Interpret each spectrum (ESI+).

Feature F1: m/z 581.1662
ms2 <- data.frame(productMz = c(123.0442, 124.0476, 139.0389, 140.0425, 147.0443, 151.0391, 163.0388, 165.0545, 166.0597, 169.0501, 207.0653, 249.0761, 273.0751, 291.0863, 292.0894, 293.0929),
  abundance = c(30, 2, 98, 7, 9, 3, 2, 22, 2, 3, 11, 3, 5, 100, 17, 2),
  ann = c("C7H7O2+", NA, "C7H7O3+", NA, "C9H7O2+", NA, NA, "C9H9O3+", NA, NA, "C11H11O4+", NA, "C15H13O5+", "C15H15O6+", NA, NA))
Best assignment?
Composition C30H29O12+; not identified further. Estimated probability 1.00. Retention time: 3.1 min.

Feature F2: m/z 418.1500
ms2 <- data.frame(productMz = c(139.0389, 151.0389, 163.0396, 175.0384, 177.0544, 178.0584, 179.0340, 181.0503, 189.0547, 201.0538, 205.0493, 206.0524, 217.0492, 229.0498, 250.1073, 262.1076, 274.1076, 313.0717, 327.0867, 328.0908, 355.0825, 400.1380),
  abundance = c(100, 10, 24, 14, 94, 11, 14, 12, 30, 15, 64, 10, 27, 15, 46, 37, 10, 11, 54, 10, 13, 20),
  ann = c("C7H7O3+", NA, "C9H7O3+", "C10H7O3+", "C10H9O3+", NA, NA, NA, "C11H9O3+", NA, "C11H9O4+", NA, "C12H9O4+", NA, "C13H16NO4+", NA, NA, NA, NA, NA, NA, NA))
Identity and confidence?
Tentative: N-ethyl-2-pyrrolidinone substituted flavan-3-ols (three hydroxy groups on B-ring) (C21H23NO8, [M+H]+), C1(c2cc(O)c(O)c(O)c2)Oc2c(c(O)cc(O)c2C2CCC(=O)N2CC)CC1O, or a close isomer. Retention time: 3.4 min.

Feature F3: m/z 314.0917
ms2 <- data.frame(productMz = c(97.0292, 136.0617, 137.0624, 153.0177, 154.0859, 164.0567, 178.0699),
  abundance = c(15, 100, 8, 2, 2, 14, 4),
  ann = c("C5H5O2+", "C5H6N5+ protonated adenine", NA, NA, NA, "C6H6N5O+", NA))
Best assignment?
5'-Deoxy-5'-(methylsulfinyl)adenosine, C11H15N5O4S, [M+H]+, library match (level 2). SMILES CS(=O)CC1OC(n2cnc3c(N)ncnc32)C(O)C1O. Retention time: 0.4 min.

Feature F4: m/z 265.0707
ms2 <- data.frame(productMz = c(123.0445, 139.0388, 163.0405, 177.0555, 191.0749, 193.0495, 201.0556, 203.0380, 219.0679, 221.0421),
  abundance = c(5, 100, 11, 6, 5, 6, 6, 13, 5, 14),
  ann = c("C7H7O2+", "C7H7O3+", NA, "C10H9O3+", NA, "C10H9O4+", "C12H9O3+", NA, NA, NA))
Annotation?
Likely formula C13H12O6 ([M+H]+, ion C13H13O6+). Estimated probability 0.94. Retention time: 1.7 min.

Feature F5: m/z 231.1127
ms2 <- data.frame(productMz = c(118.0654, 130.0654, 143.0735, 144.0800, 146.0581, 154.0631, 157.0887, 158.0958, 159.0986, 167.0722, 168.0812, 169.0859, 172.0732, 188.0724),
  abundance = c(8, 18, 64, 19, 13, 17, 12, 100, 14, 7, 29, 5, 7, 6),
  ann = c("C8H8N+", "C9H8N+", "C10H9N+•", "C10H10N+", NA, NA, "C11H11N+•", "C11H12N+", NA, NA, "C12H10N+", NA, NA, NA))
What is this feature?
Composition C13H15N2O2+; not identified further. This ion alone may not settle the call. Estimated probability 0.96. Retention time: 1.9 min.

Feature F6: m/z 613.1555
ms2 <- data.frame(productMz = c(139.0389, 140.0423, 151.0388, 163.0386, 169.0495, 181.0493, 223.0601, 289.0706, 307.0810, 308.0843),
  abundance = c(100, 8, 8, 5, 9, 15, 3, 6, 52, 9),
  ann = c("C7H7O3+", NA, "C8H7O3+", "C9H7O3+", "C8H9O4+", "C9H9O4+", NA, "C15H13O6+", "C15H15O7+", NA))
Which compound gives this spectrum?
Composition C30H29O14+; not identified further. Class: Flavonoids. Estimated probability 1.00. Retention time: 1.5 min.

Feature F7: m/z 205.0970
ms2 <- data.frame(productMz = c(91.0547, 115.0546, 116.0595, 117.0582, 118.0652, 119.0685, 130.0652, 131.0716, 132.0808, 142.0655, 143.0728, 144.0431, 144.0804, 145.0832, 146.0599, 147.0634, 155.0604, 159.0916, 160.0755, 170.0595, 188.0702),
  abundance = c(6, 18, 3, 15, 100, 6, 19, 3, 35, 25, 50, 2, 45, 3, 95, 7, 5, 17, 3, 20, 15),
  ann = c("C7H7+", "C9H7+", NA, "C8H7N+•", "C8H8N+ (*c1c[nH]c2ccccc12)", NA, "C9H8N+ indolylmethyl (quinolinium)", NA, "C9H10N+ (*Cc1c[nH]c2ccccc12)", "C10H8N+", "C10H9N+•", NA, "C10H10N+", NA, "C9H8NO+", NA, NA, "C10H11N2+ tryptophan immonium", NA, "C11H8NO+", "C11H10NO2+"))
Which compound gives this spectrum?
Putatively Tryptophan (C11H12N2O2, [M+H]+): NC(Cc1c[nH]c2ccccc12)C(=O)O. Retention time: 1.0 min.

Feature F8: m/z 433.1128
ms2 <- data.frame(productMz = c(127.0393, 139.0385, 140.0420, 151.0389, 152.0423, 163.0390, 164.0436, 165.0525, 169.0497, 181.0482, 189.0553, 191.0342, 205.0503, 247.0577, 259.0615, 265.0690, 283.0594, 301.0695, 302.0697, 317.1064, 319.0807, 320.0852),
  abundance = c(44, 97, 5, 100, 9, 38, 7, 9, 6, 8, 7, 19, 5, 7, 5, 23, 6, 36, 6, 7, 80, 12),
  ann = c("C6H7O3+", "C7H7O3+", NA, "C8H7O3+", NA, "C9H7O3+", NA, NA, "C8H9O4+", NA, "C11H9O3+", "C10H7O4+", "C11H9O4+", NA, "C14H11O5+", NA, "C16H11O5+", NA, NA, NA, "C16H15O7+", NA))
Which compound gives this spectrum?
Composition C21H21O10+; not identified further. Estimated probability 0.92. Retention time: 3.4 min.

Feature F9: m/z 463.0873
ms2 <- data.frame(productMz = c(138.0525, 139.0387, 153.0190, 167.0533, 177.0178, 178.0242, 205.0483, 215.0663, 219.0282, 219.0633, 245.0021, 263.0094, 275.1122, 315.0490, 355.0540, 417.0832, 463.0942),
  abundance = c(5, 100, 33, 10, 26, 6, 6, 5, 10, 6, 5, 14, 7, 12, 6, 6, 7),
  ann = c(NA, "C7H7O3+", "C7H5O4+", NA, "C9H5O4+", NA, NA, NA, "C11H7O5+", NA, NA, NA, NA, NA, NA, "C20H17O10+", NA))
Identity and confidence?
Composition C21H19O12+; not identified further. Estimated probability 0.99. Retention time: 0.4 min.

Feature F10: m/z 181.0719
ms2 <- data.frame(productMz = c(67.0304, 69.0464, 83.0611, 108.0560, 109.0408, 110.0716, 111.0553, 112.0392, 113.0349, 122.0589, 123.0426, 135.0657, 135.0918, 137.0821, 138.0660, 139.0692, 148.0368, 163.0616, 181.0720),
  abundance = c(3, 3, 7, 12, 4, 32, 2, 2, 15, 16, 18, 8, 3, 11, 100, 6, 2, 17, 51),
  ann = c(NA, NA, "C4H7N2+", "C5H6N3+", NA, "C5H8N3+", NA, NA, "C4H5N2O2+", "C5H6N4+•", "C5H5N3O+•", NA, NA, "C6H9N4+", "C6H8N3O+", NA, NA, "C7H7N4O+", "C7H9N4O2+ precursor"))
What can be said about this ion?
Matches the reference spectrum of Theobromine. Formula C7H8N4O2, ion [M+H]+, structure Cn1cnc2c1c(=O)[nH]c(=O)n2C. Retention time: 0.7 min.

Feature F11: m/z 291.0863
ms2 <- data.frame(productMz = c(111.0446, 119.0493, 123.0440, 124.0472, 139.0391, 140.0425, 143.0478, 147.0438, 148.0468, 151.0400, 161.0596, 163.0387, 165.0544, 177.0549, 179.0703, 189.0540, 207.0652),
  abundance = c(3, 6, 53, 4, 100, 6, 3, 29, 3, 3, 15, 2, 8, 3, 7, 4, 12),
  ann = c("C6H7O2+", "C8H7O+", "C7H7O2+", NA, "C7H7O3+", NA, NA, "C9H7O2+", NA, "C8H7O3+", "C10H9O2+", "C9H7O3+", "C9H9O3+", "C10H9O3+", "C10H11O3+", "C11H9O3+", "C11H11O4+"))
Annotation?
Level 2: epicatechin | C15H14O6 | [M+H]+ | c1(O)cc(C2Oc3cc(O)cc(O)c3CC2O)ccc1O Could also be 3`,4,4`,5,7-Pentahydroxyflavan (Oc1cc(O)c2c(c1)OC(c1ccc(O)c(O)c1)CC2O). Retention time: 1.7 min.

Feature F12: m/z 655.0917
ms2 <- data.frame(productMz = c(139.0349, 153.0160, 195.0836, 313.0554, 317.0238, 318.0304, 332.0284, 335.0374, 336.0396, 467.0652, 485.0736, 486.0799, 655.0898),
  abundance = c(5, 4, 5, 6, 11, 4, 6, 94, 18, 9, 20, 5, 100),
  ann = c(NA, "C5H6NaO4+", NA, "C13H13O9+", NA, NA, NA, "C13H12NaO9+", NA, NA, "C23H17O12+", NA, "C28H24NaO17+ precursor"))
Annotation?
Likely formula C28H24O17 ([M+Na]+, ion C28H24NaO17+). Estimated probability 0.95. Retention time: 1.9 min.
Chance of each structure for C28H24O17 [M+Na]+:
- 21% O=C(OC1Cc2c(O)cc3c(c2OC1c1cc(O)c(O)c(O)c1)C1(O)C(=O)OC(C(O)CO)C1(O)O3)c1cc(O)c(O)c(O)c1
- 3% O=C1OC(C(O)COc2c(O)cc(O)c3c2OC(c2cc(O)c(O)c(O)c2)C(OC(=O)c2cc(O)c(O)c(O)c2)C3)C(O)=C1O
- 76% other

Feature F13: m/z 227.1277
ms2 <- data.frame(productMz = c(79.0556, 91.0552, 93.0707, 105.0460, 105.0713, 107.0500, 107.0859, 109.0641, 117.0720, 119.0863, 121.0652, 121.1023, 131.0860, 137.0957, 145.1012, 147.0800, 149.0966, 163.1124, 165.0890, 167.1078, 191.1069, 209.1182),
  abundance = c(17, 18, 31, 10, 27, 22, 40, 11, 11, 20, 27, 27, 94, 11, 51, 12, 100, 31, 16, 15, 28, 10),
  ann = c(NA, "C7H7+", "C7H9+", NA, NA, "C7H7O+", "C8H11+", "C7H9O+", NA, "C9H11+", "C8H9O+", "C9H13+", "C10H11+", "C9H13O+", "C11H13+", "C10H11O+", "C10H13O+", "C11H15O+", NA, "C10H15O2+ (*C1CCC(=O)C1CC=CCCO)", "C12H15O2+", "C12H17O3+"))
What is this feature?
[M+H]+, C12H18O4, O=C(O)CC1CCC(=O)C1CC=CCCO, 12-hydroxyjasmonic acid [level 2]. Retention time: 3.3 min.

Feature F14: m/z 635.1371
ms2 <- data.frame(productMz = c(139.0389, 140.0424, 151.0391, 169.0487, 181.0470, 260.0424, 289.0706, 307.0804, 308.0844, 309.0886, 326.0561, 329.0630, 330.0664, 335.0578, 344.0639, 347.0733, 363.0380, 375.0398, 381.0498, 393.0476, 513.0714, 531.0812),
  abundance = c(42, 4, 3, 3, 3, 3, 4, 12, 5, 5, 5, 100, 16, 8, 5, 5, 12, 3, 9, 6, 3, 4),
  ann = c("C7H7O3+", NA, NA, NA, NA, NA, NA, NA, NA, "C20H14NaO2+", NA, "C15H14NaO7+", NA, "C10H16NaO11+", NA, "C15H16NaO8+", NA, NA, NA, NA, NA, NA))
Best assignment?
Composition C30H28NaO14+; not identified further. Class: Flavonoids. Estimated probability 1.00. Retention time: 1.5 min.

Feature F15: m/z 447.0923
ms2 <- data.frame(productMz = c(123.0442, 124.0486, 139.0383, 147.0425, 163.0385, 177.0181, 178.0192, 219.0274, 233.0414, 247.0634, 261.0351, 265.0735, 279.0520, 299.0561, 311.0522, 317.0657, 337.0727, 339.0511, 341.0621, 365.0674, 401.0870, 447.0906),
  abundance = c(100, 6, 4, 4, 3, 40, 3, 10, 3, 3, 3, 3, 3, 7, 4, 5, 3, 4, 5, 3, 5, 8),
  ann = c("C7H7O2+", NA, "C7H7O3+", NA, NA, "C9H5O4+", NA, NA, NA, NA, NA, NA, NA, "C16H11O6+", NA, "C16H13O7+", NA, NA, NA, NA, "C20H17O9+", "C21H19O11+ precursor"))
Annotation?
Composition C21H19O11+; not identified further. Estimated probability 0.99. Retention time: 0.6 min.

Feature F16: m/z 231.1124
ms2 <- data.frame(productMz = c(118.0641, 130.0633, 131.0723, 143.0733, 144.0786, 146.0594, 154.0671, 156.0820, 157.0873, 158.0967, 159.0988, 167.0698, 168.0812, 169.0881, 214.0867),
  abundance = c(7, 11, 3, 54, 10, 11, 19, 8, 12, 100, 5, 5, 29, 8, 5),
  ann = c(NA, NA, NA, "C10H9N+•", NA, "C9H8NO+", NA, "C11H10N+", NA, "C11H12N+", NA, NA, "C12H10N+", NA, "C13H12NO2+"))
What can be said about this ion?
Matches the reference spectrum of Tetrahydroharman-3-carboxylic acid. Formula C13H14N2O2, ion [M+H]+, structure CC1NC(C(=O)O)Cc2c1[nH]c1ccccc21. Retention time: 2.7 min.

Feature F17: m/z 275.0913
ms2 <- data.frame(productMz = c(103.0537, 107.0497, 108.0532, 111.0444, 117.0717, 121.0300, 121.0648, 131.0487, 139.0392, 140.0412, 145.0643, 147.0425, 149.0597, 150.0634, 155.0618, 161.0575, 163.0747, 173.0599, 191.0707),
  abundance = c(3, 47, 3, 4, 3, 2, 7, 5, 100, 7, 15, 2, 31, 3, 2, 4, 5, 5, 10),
  ann = c("C8H7+", "C7H7O+ hydroxybenzyl", NA, "C6H7O2+", NA, NA, "C8H9O+", NA, "C7H7O3+", NA, "C10H9O+", NA, "C9H9O2+", NA, NA, NA, "C10H11O2+", "C11H9O2+", "C11H11O3+"))
Which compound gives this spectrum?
Level 2: Afzelechin | C15H14O5 | [M+H]+ | Oc1ccc(C2Oc3cc(O)cc(O)c3CC2O)cc1. Retention time: 3.5 min.

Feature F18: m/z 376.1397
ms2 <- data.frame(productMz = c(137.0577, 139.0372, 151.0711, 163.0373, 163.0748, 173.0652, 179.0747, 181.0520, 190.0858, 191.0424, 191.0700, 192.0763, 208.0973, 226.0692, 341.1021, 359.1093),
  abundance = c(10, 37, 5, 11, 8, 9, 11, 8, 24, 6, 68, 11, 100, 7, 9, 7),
  ann = c(NA, NA, NA, NA, "C10H11O2+", NA, NA, NA, "C11H12NO2+", NA, "C11H11O3+", NA, "C11H14NO3+", NA, "C19H17O6+", NA))
Best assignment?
Likely formula C19H21NO7 ([M+H]+, ion C19H22NO7+). Class: Flavonoids. Estimated probability 0.98. Retention time: 2.7 min.

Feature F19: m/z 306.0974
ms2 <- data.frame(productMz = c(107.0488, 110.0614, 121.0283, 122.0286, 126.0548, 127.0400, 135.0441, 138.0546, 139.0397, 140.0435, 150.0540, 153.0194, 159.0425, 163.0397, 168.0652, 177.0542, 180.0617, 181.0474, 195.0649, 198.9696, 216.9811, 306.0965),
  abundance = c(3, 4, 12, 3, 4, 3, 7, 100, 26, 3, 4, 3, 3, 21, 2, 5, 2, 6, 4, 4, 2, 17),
  ann = c(NA, NA, "C7H5O2+", NA, "C6H8NO2+", NA, "C8H7O2+", "C7H8NO2+", "C7H7O3+", NA, NA, NA, NA, "C9H7O3+", NA, "C10H9O3+", NA, NA, NA, NA, NA, "C15H16NO6+ precursor"))
Which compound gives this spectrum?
Likely formula C15H15NO6 ([M+H]+, ion C15H16NO6+). Estimated probability 0.87. Retention time: 0.4 min.
Chance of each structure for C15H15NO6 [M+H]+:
- 30% Nc1c(O)cc(C2Oc3cc(O)cc(O)c3CC2O)cc1O
- 11% NOc1ccc(C2Oc3cc(O)cc(O)c3CC2O)cc1O
- 6% NC1(c2ccc(O)c(O)c2)Oc2cc(O)cc(O)c2CC1O
- 5% NC1=C(O)C(=O)CC(C2Oc3cc(O)cc(O)c3CC2O)=C1
- 48% other

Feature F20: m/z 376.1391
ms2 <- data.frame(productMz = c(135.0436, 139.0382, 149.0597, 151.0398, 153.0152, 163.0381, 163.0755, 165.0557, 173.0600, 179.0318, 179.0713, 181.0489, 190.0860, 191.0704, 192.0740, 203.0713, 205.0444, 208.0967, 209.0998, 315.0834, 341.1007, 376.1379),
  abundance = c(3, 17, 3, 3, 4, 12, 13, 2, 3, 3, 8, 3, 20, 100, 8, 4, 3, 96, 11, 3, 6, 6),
  ann = c(NA, "C7H7O3+", NA, NA, NA, NA, "C10H11O2+", NA, NA, NA, "C10H11O3+", NA, "C11H12NO2+", "C11H11O3+", NA, NA, NA, "C11H14NO3+", NA, NA, NA, "C19H22NO7+ precursor"))
What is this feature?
Likely formula C19H21NO7 ([M+H]+, ion C19H22NO7+). Estimated probability 0.99. Retention time: 2.7 min.

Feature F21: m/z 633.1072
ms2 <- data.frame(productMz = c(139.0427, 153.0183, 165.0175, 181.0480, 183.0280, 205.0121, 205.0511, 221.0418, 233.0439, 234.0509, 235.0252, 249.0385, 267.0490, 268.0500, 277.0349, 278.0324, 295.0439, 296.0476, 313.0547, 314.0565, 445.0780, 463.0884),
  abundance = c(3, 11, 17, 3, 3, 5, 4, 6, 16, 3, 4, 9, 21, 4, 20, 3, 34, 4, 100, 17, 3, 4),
  ann = c(NA, "C7H5O4+", "C8H5O4+", NA, NA, NA, NA, NA, "C12H9O5+", NA, NA, NA, NA, NA, "C13H9O7+", NA, NA, NA, "C13H13O9+", NA, NA, NA))
Identity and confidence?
Likely formula C28H24O17 ([M+H]+, ion C28H25O17+). Estimated probability 0.96. Retention time: 1.9 min.
Chance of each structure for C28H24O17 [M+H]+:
- 37% O=C(OC1Cc2c(O)cc3c(c2OC1c1cc(O)c(O)c(O)c1)C1(O)C(=O)OC(C(O)CO)C1(O)O3)c1cc(O)c(O)c(O)c1
- 3% O=C1OC(C(O)COc2c(O)cc(O)c3c2OC(c2cc(O)c(O)c(O)c2)C(OC(=O)c2cc(O)c(O)c(O)c2)C3)C(O)=C1O
- 60% other

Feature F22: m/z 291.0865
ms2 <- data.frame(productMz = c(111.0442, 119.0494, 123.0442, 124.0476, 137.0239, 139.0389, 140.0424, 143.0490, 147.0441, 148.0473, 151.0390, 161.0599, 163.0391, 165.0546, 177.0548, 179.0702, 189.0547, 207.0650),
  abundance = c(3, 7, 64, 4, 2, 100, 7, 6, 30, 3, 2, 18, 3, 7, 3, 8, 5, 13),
  ann = c("C6H7O2+", "C8H7O+", "C7H7O2+", NA, "C7H5O3+", "C7H7O3+", NA, "C10H7O+", "C9H7O2+", NA, "C8H7O3+", "C10H9O2+", "C9H7O3+", "C9H9O3+", "C10H9O3+", "C10H11O3+", "C11H9O3+", "C11H11O4+"))
Best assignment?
epicatechin, C15H14O6, [M+H]+, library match (level 2). SMILES Oc1cc(O)c2c(c1)OC(c1ccc(O)c(O)c1)C(O)C2 Could also be 3`,4,4`,5,7-Pentahydroxyflavan (Oc1cc(O)c2c(c1)OC(c1ccc(O)c(O)c1)CC2O). Retention time: 3.1 min.

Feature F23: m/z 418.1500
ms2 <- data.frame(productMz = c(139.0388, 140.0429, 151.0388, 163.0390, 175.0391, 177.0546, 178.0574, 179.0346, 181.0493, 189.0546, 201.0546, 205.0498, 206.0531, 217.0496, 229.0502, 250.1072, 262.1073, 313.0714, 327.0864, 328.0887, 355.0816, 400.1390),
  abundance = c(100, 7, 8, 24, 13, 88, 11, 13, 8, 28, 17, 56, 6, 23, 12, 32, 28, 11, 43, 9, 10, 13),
  ann = c("C7H7O3+", NA, NA, "C9H7O3+", "C10H7O3+", "C10H9O3+", NA, NA, NA, "C11H9O3+", "C12H9O3+", "C11H9O4+", NA, "C12H9O4+", NA, "C13H16NO4+", NA, NA, NA, NA, NA, NA))
Which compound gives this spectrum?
Tentative: N-ethyl-2-pyrrolidinone substituted flavan-3-ols (three hydroxy groups on B-ring) (C21H23NO8, [M+H]+), CCN1C(=O)CCC1c1c(O)cc(O)c2c1OC(c1cc(O)c(O)c(O)c1)C(O)C2, or a close isomer. Retention time: 3.4 min.

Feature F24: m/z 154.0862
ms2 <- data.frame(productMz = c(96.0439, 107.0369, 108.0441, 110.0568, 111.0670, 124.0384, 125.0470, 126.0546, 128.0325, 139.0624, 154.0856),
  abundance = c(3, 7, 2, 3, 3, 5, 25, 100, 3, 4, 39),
  ann = c(NA, NA, NA, NA, NA, NA, "C6H7NO2+•", "C6H8NO2+", NA, NA, "C8H12NO2+ precursor"))
Identity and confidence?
Composition C8H12NO2+; not identified further. Estimated probability 0.99. Retention time: 0.5 min.
Chance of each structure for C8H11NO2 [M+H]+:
- 24% 1-ethyl-3-hydroxy-2-methylpyridin-4-one, CCn1ccc(=O)c(O)c1C
- 76% other

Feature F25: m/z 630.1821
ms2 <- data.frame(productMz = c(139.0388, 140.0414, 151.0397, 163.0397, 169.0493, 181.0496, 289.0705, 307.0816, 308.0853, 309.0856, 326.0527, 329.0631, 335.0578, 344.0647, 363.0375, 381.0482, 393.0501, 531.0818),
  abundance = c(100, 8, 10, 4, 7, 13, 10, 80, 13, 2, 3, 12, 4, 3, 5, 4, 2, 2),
  ann = c("C7H7O3+", NA, "C8H7O3+", "C9H7O3+", "C8H9O4+", "C9H9O4+", "C15H13O6+", "C15H15O7+", NA, NA, NA, NA, NA, NA, NA, NA, NA, NA))
Annotation?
Composition C30H32NO14+; not identified further. Estimated probability 0.94. Retention time: 1.6 min.

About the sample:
Source given for the study: food metagenome
Acquired on: maXis
Study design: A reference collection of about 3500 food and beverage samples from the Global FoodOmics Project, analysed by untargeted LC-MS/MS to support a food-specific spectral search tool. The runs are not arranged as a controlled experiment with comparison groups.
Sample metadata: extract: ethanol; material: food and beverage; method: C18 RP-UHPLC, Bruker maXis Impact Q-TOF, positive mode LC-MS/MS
Project: Global Foodomics dataset 3500
Repository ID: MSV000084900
